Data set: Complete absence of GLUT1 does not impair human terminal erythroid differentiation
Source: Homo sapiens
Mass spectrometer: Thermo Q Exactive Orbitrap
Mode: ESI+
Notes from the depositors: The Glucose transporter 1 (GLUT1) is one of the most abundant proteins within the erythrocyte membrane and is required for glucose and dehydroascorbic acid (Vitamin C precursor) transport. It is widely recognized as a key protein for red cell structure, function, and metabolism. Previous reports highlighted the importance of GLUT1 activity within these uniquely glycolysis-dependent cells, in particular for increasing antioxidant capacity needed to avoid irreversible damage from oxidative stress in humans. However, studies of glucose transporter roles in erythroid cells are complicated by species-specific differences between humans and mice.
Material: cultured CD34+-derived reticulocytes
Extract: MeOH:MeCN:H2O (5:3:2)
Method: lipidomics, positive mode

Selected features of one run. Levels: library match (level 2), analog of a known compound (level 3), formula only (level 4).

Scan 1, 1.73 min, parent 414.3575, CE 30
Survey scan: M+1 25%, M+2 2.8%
m_z=85.0290 rel=100 annotation=C4H5O2+, m_z=414.3579 rel=45 annotation=precursor, m_z=60.0816 rel=14 annotation=C3H10N+, m_z=355.2834 rel=7, m_z=104.0759 rel=5, m_z=270.1192 rel=4, m_z=361.9853 rel=4, m_z=232.8239 rel=4
ID: CAR 17:0, C24H47NO4, [M+H]+; acylcarnitine by its class-specific fragments.

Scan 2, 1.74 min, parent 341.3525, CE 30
m_z=341.3521 rel=100 annotation=precursor, m_z=86.0970 rel=80 annotation=C5H12N+, m_z=57.0709 rel=79 annotation=C4H9+, m_z=71.0863 rel=72 annotation=C5H11+, m_z=85.1017 rel=38 annotation=C6H13+, m_z=83.0860 rel=29 annotation=C6H11+, m_z=324.3257 rel=28, m_z=92.1019 rel=26, m_z=296.2942 rel=26, m_z=95.0864 rel=22 annotation=C7H11+, m_z=109.1013 rel=20 annotation=C8H13+, m_z=97.1012 rel=20 annotation=C7H13+, m_z=57.0344 rel=20 annotation=C3H5O+, m_z=81.0705 rel=19 annotation=C6H9+, m_z=320.7950 rel=19, m_z=69.0708 rel=19 annotation=C5H9+, m_z=286.1944 rel=16, m_z=103.0872 rel=15 annotation=C4H11N2O+
ID: Ion formula C21H45N2O+; adduct and structure open.
Possible structures for C21H44N2O [M+H]+ (probability): N-[3-(dimethylamino)propyl]hexadecanamide, CCCCCCCCCCCCCCCC(=O)NCCCN(C)C: 13%; other: 87%

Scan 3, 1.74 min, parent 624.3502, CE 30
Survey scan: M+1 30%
m_z=439.3416 rel=100 annotation=C26H47O5+ (loss of C3H8NO6P), m_z=99.0445 rel=43 annotation=C5H7O2+, m_z=71.0500 rel=39 annotation=C4H7O+, m_z=71.0863 rel=19 annotation=C5H11+, m_z=57.0707 rel=14 annotation=C4H9+, m_z=173.0805 rel=13 annotation=C8H13O4+, m_z=85.1017 rel=11 annotation=C6H13+, m_z=95.0859 rel=11 annotation=C7H11+, m_z=395.3151 rel=11 annotation=C24H43O4+, m_z=109.1014 rel=8 annotation=C8H13+, m_z=83.0861 rel=8 annotation=C6H11+, m_z=81.0705 rel=8 annotation=C6H9+, m_z=341.3031 rel=7, m_z=97.1016 rel=7 annotation=C7H13+, m_z=155.0106 rel=6 annotation=C3H8O5P+, m_z=267.2663 rel=5, m_z=69.0706 rel=5 annotation=C5H9+, m_z=168.0655 rel=3
ID: Ion formula C29H55NO11P+; adduct and structure open.

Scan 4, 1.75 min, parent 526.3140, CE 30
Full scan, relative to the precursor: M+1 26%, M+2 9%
m_z=341.3047 rel=100 annotation=C21H41O3+ (loss of C3H8NO6P), m_z=88.0399 rel=46, m_z=155.0103 rel=27 annotation=C3H8O5P+, m_z=106.0502 rel=19 annotation=C3H8NO3+, m_z=354.3005 rel=11 annotation=C21H40NO3+ (loss of C3H9O6P), m_z=71.0863 rel=11, m_z=57.0708 rel=9, m_z=95.0860 rel=7 annotation=C7H11+, m_z=85.1017 rel=7, m_z=98.9846 rel=7 annotation=H4O4P+, m_z=89.0602 rel=7, m_z=173.0207 rel=6 annotation=C3H10O6P+, m_z=60.0452 rel=6, m_z=109.1015 rel=6 annotation=C8H13+, m_z=81.0706 rel=5, m_z=97.1016 rel=4 annotation=C7H13+, m_z=83.0860 rel=4, m_z=421.2693 rel=4
ID: Level 3: C24H48NO9P | [M+H]+ | LPS 18:0 or isomer.

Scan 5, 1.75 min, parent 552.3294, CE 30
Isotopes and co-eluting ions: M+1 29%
m_z=411.3101 rel=100 annotation=C24H43O5+ (loss of C2H8NO4P), m_z=99.0444 rel=36 annotation=C5H7O2+, m_z=71.0499 rel=33 annotation=C4H7O+, m_z=57.0707 rel=13 annotation=C4H9+, m_z=95.0863 rel=11 annotation=C7H11+, m_z=71.0862 rel=11 annotation=C5H11+, m_z=85.1018 rel=9 annotation=C6H13+, m_z=367.2822 rel=8, m_z=83.0860 rel=7 annotation=C6H11+, m_z=109.1014 rel=7 annotation=C8H13+, m_z=239.2372 rel=7 annotation=C16H31O+, m_z=92.1049 rel=7, m_z=81.0704 rel=5 annotation=C6H9+, m_z=313.2729 rel=5, m_z=173.0804 rel=5, m_z=124.0759 rel=4 annotation=C7H10NO+, m_z=97.1015 rel=4, m_z=123.1171 rel=3
ID: Ion formula C26H51NO9P+; adduct and structure open. Likely class: Glycerophospholipids.

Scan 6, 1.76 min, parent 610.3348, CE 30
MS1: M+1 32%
m_z=425.3257 rel=100 annotation=C25H45O5+ (loss of C3H8NO6P), m_z=85.0290 rel=50 annotation=C4H5O2+, m_z=71.0862 rel=16 annotation=C5H11+, m_z=159.0651 rel=15 annotation=C7H11O4+, m_z=57.0707 rel=14 annotation=C4H9+, m_z=95.0858 rel=12 annotation=C7H11+, m_z=85.1017 rel=12 annotation=C6H13+, m_z=109.1014 rel=11 annotation=C8H13+, m_z=59.0613 rel=7, m_z=341.3086 rel=6, m_z=184.0726 rel=6, m_z=354.3013 rel=6 annotation=C21H40NO3+, m_z=300.0062 rel=5
ID: Ion formula C28H53NO11P+; adduct and structure open.

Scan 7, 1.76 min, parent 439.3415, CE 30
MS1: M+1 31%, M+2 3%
m_z=71.0499 rel=100 annotation=C4H7O+, m_z=99.0444 rel=71 annotation=C5H7O2+, m_z=439.3412 rel=44 annotation=precursor, m_z=92.1012 rel=35, m_z=71.0861 rel=32 annotation=C5H11+, m_z=57.0706 rel=29 annotation=C4H9+, m_z=59.0613 rel=26, m_z=85.1017 rel=20 annotation=C6H13+, m_z=92.1062 rel=19, m_z=95.0861 rel=19 annotation=C7H11+, m_z=223.7581 rel=14, m_z=155.0779 rel=14, m_z=83.8906 rel=14
ID: Ion formula C26H47O5+; adduct and structure open.

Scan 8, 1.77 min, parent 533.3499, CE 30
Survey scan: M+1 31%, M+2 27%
m_z=59.0612 rel=100 annotation=C2H7N2+, m_z=92.1050 rel=2, m_z=193.9182 rel=1, m_z=92.0998 rel=1
ID: Ion formula C30H50N2O4P+; adduct and structure open. This ion alone may not settle the call.

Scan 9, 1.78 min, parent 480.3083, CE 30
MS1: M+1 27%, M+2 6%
m_z=339.2891 rel=100 annotation=C21H39O3+ (loss of C2H8NO4P), m_z=104.1075 rel=44 annotation=C5H14NO+, m_z=86.0970 rel=18 annotation=C5H12N+, m_z=184.0735 rel=16 annotation=C5H15NO4P+, m_z=83.0860 rel=9 annotation=C6H11+, m_z=181.0258 rel=9 annotation=C5H10O5P+, m_z=95.0860 rel=9 annotation=C7H11+, m_z=121.1014 rel=8 annotation=C9H13+, m_z=69.0707 rel=7 annotation=C5H9+, m_z=81.0709 rel=7 annotation=C6H9+, m_z=240.1001 rel=7 annotation=C8H19NO5P+, m_z=92.1025 rel=6, m_z=57.0708 rel=5 annotation=C4H9+, m_z=124.9999 rel=5 annotation=C2H6O4P+, m_z=428.8873 rel=5, m_z=97.1012 rel=5 annotation=C7H13+, m_z=109.1017 rel=4 annotation=C8H13+, m_z=206.2210 rel=4
ID: Ion formula C23H47NO7P+; adduct and structure open.

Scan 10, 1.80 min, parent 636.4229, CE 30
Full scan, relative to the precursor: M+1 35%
m_z=184.0732 rel=100 annotation=C5H15NO4P+, m_z=86.0970 rel=9 annotation=C5H12N+, m_z=92.1024 rel=2, m_z=247.0703 rel=2, m_z=439.4375 rel=2, m_z=196.8435 rel=2, m_z=175.0172 rel=2, m_z=51.9513 rel=2, m_z=59.0614 rel=1, m_z=236.7679 rel=1, m_z=54.0137 rel=1
ID: Ion formula C32H63NO9P+; adduct and structure open. Likely class: Glycerophospholipids.

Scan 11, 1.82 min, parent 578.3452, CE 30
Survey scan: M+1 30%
m_z=437.3259 rel=100 annotation=C26H45O5+ (loss of C2H8NO4P), m_z=71.0498 rel=30 annotation=C4H7O+, m_z=99.0445 rel=26 annotation=C5H7O2+, m_z=184.0735 rel=18 annotation=C5H15NO4P+, m_z=81.0705 rel=12 annotation=C6H9+, m_z=92.1014 rel=11, m_z=95.0862 rel=11 annotation=C7H11+, m_z=265.2513 rel=10, m_z=406.7044 rel=9, m_z=173.0806 rel=9 annotation=C8H13O4+, m_z=393.2981 rel=8, m_z=69.0704 rel=8 annotation=C5H9+, m_z=109.1017 rel=8 annotation=C8H13+, m_z=123.1162 rel=8 annotation=C9H15+, m_z=79.8976 rel=7
ID: Ion formula C28H53NO9P+; adduct and structure open. Likely class: Glycerophospholipids.

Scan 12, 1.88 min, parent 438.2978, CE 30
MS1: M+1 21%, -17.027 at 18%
m_z=266.2840 rel=100 annotation=C18H36N+ (loss of C3H9O6P), m_z=284.2950 rel=38 annotation=C18H38NO+ (loss of C3H7O5P), m_z=89.0603 rel=26, m_z=133.0858 rel=20, m_z=155.0106 rel=19, m_z=438.2951 rel=11 annotation=precursor, m_z=420.2840 rel=10, m_z=92.1037 rel=8, m_z=364.2589 rel=7, m_z=239.1477 rel=7, m_z=71.0863 rel=7, m_z=84.0817 rel=6, m_z=414.6501 rel=6, m_z=59.0611 rel=5, m_z=376.4525 rel=5, m_z=85.1015 rel=5 annotation=C6H13+, m_z=106.0588 rel=5, m_z=74.9584 rel=4
ID: [M+H]+ of C21H44NO6P. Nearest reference: LPE O-16:1; the fit is partial. The chain is known only by its carbons and double bonds.

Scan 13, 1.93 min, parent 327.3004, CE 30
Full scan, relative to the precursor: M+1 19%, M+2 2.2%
m_z=71.0611 rel=100 annotation=C3H7N2+, m_z=89.0715 rel=56 annotation=C3H9N2O+, m_z=72.0450 rel=51 annotation=C3H6NO+, m_z=282.2792 rel=39 annotation=C18H36NO+ (loss of CH3NO), m_z=92.1032 rel=10, m_z=71.0863 rel=7 annotation=C5H11+, m_z=57.0707 rel=6 annotation=C4H9+, m_z=98.9846 rel=5, m_z=314.0826 rel=4, m_z=285.2296 rel=4, m_z=89.9872 rel=4, m_z=176.9999 rel=4
ID: Ion C19H39N2O2+, likely [M+H]+ of C19H38N2O2; structure open.
Possible structures for C19H38N2O2 [M+H]+ (probability): CCCCCCCCCCCCCCCC(=O)NCCNC=O (in silico): 7%; N-(3-amino-3-oxopropyl)hexadecanamide, CCCCCCCCCCCCCCCC(=O)NCCC(N)=O: 4%; other: 89%

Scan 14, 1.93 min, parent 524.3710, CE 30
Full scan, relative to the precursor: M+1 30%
m_z=184.0731 rel=100 annotation=C5H15NO4P+, m_z=86.0970 rel=7 annotation=C5H12N+, m_z=124.9999 rel=3, m_z=104.1072 rel=2, m_z=60.0816 rel=1
ID: Ion formula C26H55NO7P+; adduct and structure open.

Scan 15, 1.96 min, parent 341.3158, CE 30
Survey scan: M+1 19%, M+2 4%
m_z=86.0606 rel=100 annotation=C4H8NO+, m_z=103.0869 rel=64 annotation=C4H11N2O+, m_z=85.0766 rel=37 annotation=C4H9N2+, m_z=282.2773 rel=19, m_z=173.0961 rel=14, m_z=341.3138 rel=13 annotation=precursor, m_z=57.0706 rel=12 annotation=C4H9+, m_z=86.9827 rel=10, m_z=71.0860 rel=10 annotation=C5H11+, m_z=221.1871 rel=9, m_z=51.9102 rel=7
ID: Ion C20H41N2O2+, likely [M+H]+ of C20H40N2O2; structure open.
Possible structures for C20H40N2O2 [M+H]+ (probability): CCCCCCCCCCCCCCCC(=O)NCCNC(C)=O (in silico): 20%; other: 80%

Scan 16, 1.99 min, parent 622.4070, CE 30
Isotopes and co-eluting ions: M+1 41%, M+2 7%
m_z=184.0732 rel=100 annotation=C5H15NO4P+, m_z=104.1073 rel=9 annotation=C5H14NO+, m_z=86.0969 rel=8 annotation=C5H12N+, m_z=92.1061 rel=3, m_z=92.1002 rel=3, m_z=506.2910 rel=3, m_z=622.4078 rel=2 annotation=precursor, m_z=255.8496 rel=2, m_z=125.0003 rel=2
ID: Ion formula C31H61NO9P+; adduct and structure open. Likely class: Glycerophospholipids.

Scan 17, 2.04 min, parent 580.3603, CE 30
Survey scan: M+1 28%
m_z=439.3415 rel=100 annotation=C26H47O5+ (loss of C2H8NO4P), m_z=71.0500 rel=36 annotation=C4H7O+, m_z=99.0445 rel=35 annotation=C5H7O2+, m_z=95.0859 rel=12 annotation=C7H11+, m_z=57.0708 rel=12 annotation=C4H9+, m_z=71.0863 rel=11 annotation=C5H11+, m_z=395.3144 rel=10, m_z=85.1018 rel=8 annotation=C6H13+, m_z=124.0758 rel=8 annotation=C7H10NO+, m_z=81.0705 rel=8 annotation=C6H9+, m_z=97.1015 rel=7 annotation=C7H13+, m_z=109.1013 rel=6 annotation=C8H13+, m_z=83.0862 rel=5 annotation=C6H11+, m_z=123.1167 rel=5 annotation=C9H15+, m_z=310.3114 rel=4, m_z=92.1006 rel=3, m_z=92.1058 rel=3, m_z=111.1171 rel=3
ID: Ion formula C28H55NO9P+; adduct and structure open.

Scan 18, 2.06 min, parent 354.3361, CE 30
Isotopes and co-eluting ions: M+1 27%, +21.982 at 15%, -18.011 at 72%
m_z=103.0756 rel=100 annotation=C5H11O2+, m_z=97.1016 rel=68 annotation=C7H13+, m_z=83.0862 rel=61 annotation=C6H11+, m_z=95.0861 rel=53 annotation=C7H11+, m_z=69.0707 rel=52 annotation=C5H9+, m_z=111.1170 rel=41 annotation=C8H15+, m_z=319.2994 rel=39 annotation=C22H39O+ (loss of H2O + NH3), m_z=57.0707 rel=39 annotation=C4H9+, m_z=81.0705 rel=34 annotation=C6H9+, m_z=71.0863 rel=28 annotation=C5H11+, m_z=59.0499 rel=26 annotation=C3H7O+, m_z=109.1012 rel=22 annotation=C8H13+, m_z=55.0551 rel=18 annotation=C4H7+, m_z=135.1159 rel=17, m_z=121.1017 rel=16 annotation=C9H13+, m_z=92.1055 rel=16, m_z=161.1323 rel=16 annotation=C12H17+ (loss of C10H27NO2), m_z=222.0392 rel=15
ID: Ion formula C22H44NO2+; adduct and structure open.

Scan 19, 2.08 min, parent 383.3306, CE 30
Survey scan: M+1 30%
m_z=383.3304 rel=100 annotation=precursor, m_z=81.0705 rel=15 annotation=C6H9+, m_z=95.0857 rel=5 annotation=C7H11+, m_z=107.0494 rel=5 annotation=C7H7O+, m_z=109.1015 rel=4 annotation=C8H13+, m_z=59.0612 rel=3, m_z=134.0347 rel=3, m_z=92.1004 rel=3, m_z=91.0794 rel=2, m_z=56.0803 rel=2
ID: Ion formula C27H43O+; adduct and structure open. Likely class: Steroids and steroid derivatives.
Possible structures (probability): 3,5-cholestadien-7-one, CC(C)CCCC(C)C1CCC2C3C(=O)C=C4C=CCCC4(C)C3CCC12C as [M+H]+: 39%; CC(C)CCCC(C)C1CCC2C3C(C=O)=C4C=CCCC4(C)C3CCC12C as [M+H]+: 14%; 7-Oxocholesterol, CC(C)CCCC(C)C1CCC2C3C(=O)C=C4CC(O)CCC4(C)C3CCC12C as [M+H-H2O]+: 7%; other: 40%

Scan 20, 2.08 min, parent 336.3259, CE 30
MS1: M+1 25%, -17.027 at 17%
m_z=95.0859 rel=100 annotation=C7H11+, m_z=319.2977 rel=93, m_z=92.1053 rel=64, m_z=83.0860 rel=62 annotation=C6H11+, m_z=69.0705 rel=57 annotation=C5H9+, m_z=81.0705 rel=55 annotation=C6H9+, m_z=121.1015 rel=42 annotation=C9H13+, m_z=92.0998 rel=41, m_z=109.1014 rel=37 annotation=C8H13+, m_z=97.1019 rel=35 annotation=C7H13+, m_z=67.0551 rel=34 annotation=C5H7+, m_z=301.2859 rel=30, m_z=149.1328 rel=26 annotation=C11H17+ (loss of C11H25NO), m_z=273.8891 rel=23, m_z=197.8197 rel=22, m_z=102.9000 rel=20, m_z=87.0671 rel=19
ID: Ion formula C22H42NO+; adduct and structure open.

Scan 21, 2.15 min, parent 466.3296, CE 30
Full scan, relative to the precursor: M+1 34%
m_z=294.3154 rel=100 annotation=C20H40N+ (loss of C3H9O6P), m_z=312.3257 rel=31, m_z=448.3179 rel=14, m_z=466.3261 rel=12 annotation=precursor, m_z=191.1068 rel=9 annotation=C12H15O2+, m_z=392.2929 rel=7 annotation=C20H43NO4P+ (loss of C3H6O2), m_z=135.0806 rel=6 annotation=C9H11O+, m_z=155.0104 rel=5 annotation=C3H8O5P+, m_z=84.0813 rel=4 annotation=C5H10N+, m_z=97.1015 rel=2, m_z=294.2657 rel=2, m_z=142.0270 rel=2, m_z=209.1170 rel=2, m_z=89.0604 rel=2, m_z=57.0707 rel=2, m_z=387.1154 rel=2, m_z=344.7481 rel=2, m_z=98.9845 rel=2
ID: Ion C23H49NO6P+, likely [M+H]+ of C23H48NO6P; structure open.

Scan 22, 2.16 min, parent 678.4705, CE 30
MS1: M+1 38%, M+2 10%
m_z=184.0733 rel=100 annotation=C5H15NO4P+, m_z=86.0970 rel=7 annotation=C5H12N+, m_z=92.1049 rel=5, m_z=124.9996 rel=4, m_z=678.4636 rel=3, m_z=502.4125 rel=2, m_z=64.0355 rel=2, m_z=87.9592 rel=2
ID: Ion formula C35H69NO9P+; adduct and structure open. Likely class: Glycerophospholipids.

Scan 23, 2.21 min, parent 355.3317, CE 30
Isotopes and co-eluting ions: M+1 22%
m_z=71.0611 rel=100 annotation=C3H7N2+, m_z=89.0715 rel=44 annotation=C3H9N2O+, m_z=72.0450 rel=33 annotation=C3H6NO+, m_z=310.3101 rel=29 annotation=C20H40NO+ (loss of CH3NO), m_z=92.1045 rel=7, m_z=57.0708 rel=6 annotation=C4H9+, m_z=101.0904 rel=5, m_z=95.0856 rel=4 annotation=C7H11+, m_z=195.7688 rel=4, m_z=71.0858 rel=4
ID: Ion C21H43N2O2+, likely [M+H]+ of C21H42N2O2; structure open.

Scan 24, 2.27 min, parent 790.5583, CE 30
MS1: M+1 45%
m_z=184.0732 rel=100 annotation=C5H15NO4P+, m_z=86.0969 rel=7 annotation=C5H12N+, m_z=125.0000 rel=3, m_z=60.0814 rel=2, m_z=104.1072 rel=1
ID: Ion C42H81NO10P+, likely [M+H]+ of C42H80NO10P; structure open. Likely class: Glycerophospholipids.

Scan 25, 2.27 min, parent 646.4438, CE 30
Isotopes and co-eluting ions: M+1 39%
m_z=184.0731 rel=100 annotation=C5H15NO4P+, m_z=86.0970 rel=10 annotation=C5H12N+, m_z=572.9036 rel=6, m_z=546.4222 rel=6, m_z=115.0580 rel=6, m_z=59.0612 rel=6, m_z=113.0101 rel=5
ID: Lipid: PC 26:2 (C34H64NO8P, [M+H]+).

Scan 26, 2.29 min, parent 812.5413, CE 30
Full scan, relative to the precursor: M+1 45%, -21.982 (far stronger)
m_z=184.0732 rel=100, m_z=629.4732 rel=91 annotation=C39H66O4P+ (loss of C3H14NNaO6), m_z=86.0971 rel=25 annotation=C5H12N+, m_z=140.9411 rel=23, m_z=266.2825 rel=21, m_z=613.3308 rel=21, m_z=92.1035 rel=20
ID: Ion formula C42H80NNaO10P+; adduct and structure open. Likely class: Glycerophospholipids. This ion alone may not settle the call.

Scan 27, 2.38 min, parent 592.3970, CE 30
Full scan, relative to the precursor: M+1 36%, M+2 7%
m_z=451.3777 rel=100 annotation=C28H51O4+ (loss of C2H8NO4P), m_z=184.0733 rel=55 annotation=C5H15NO4P+, m_z=127.1117 rel=53 annotation=C8H15O+, m_z=57.0707 rel=30 annotation=C4H9+, m_z=92.1011 rel=12, m_z=109.1016 rel=11 annotation=C8H13+, m_z=97.1016 rel=10 annotation=C7H13+, m_z=95.0859 rel=10 annotation=C7H11+, m_z=83.0864 rel=9 annotation=C6H11+, m_z=81.0703 rel=8 annotation=C6H9+, m_z=67.0549 rel=8 annotation=C5H7+, m_z=59.0613 rel=8, m_z=121.1012 rel=8 annotation=C9H13+, m_z=451.3193 rel=7 annotation=C23H48O6P+ (loss of C7H11NO2), m_z=135.1168 rel=7 annotation=C10H15+, m_z=69.0705 rel=6 annotation=C5H9+, m_z=253.2053 rel=4, m_z=86.0969 rel=4 annotation=C5H12N+
ID: Ion formula C30H59NO8P+; adduct and structure open.

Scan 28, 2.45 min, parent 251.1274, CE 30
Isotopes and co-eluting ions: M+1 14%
m_z=149.0233 rel=100 annotation=C8H5O3+ (loss of C6H14O), m_z=135.0804 rel=12 annotation=C9H11O+ (loss of C5H8O3), m_z=75.0446 rel=5 annotation=C3H7O2+ (loss of C11H12O2), m_z=167.0332 rel=5, m_z=59.0500 rel=5 annotation=C3H7O+ (loss of C11H12O3), m_z=92.1039 rel=5, m_z=117.0910 rel=4, m_z=211.2696 rel=2, m_z=96.9286 rel=2, m_z=57.0342 rel=2
ID: Ion C14H19O4+, likely [M+H]+ of C14H18O4; structure open.
Possible structures for C14H18O4 [M+H]+ (probability): Diisopropyl phthalate, CC(C)OC(=O)c1ccccc1C(=O)OC(C)C: 17%; Dipropyl phthalate, CCCOC(=O)c1ccccc1C(=O)OCCC: 7%; other: 76%

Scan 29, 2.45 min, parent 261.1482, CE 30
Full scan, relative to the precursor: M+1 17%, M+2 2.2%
m_z=149.0233 rel=100 annotation=C8H5O3+ (loss of C8H16), m_z=71.0863 rel=17 annotation=C5H11+ (loss of C11H10O3), m_z=57.0708 rel=15 annotation=C4H9+, m_z=121.0285 rel=4 annotation=C7H5O2+ (loss of C9H16O), m_z=92.1039 rel=3, m_z=114.0916 rel=2, m_z=65.0392 rel=2, m_z=98.9761 rel=2, m_z=121.0395 rel=1
ID: Ion formula C16H21O3+; adduct and structure open.
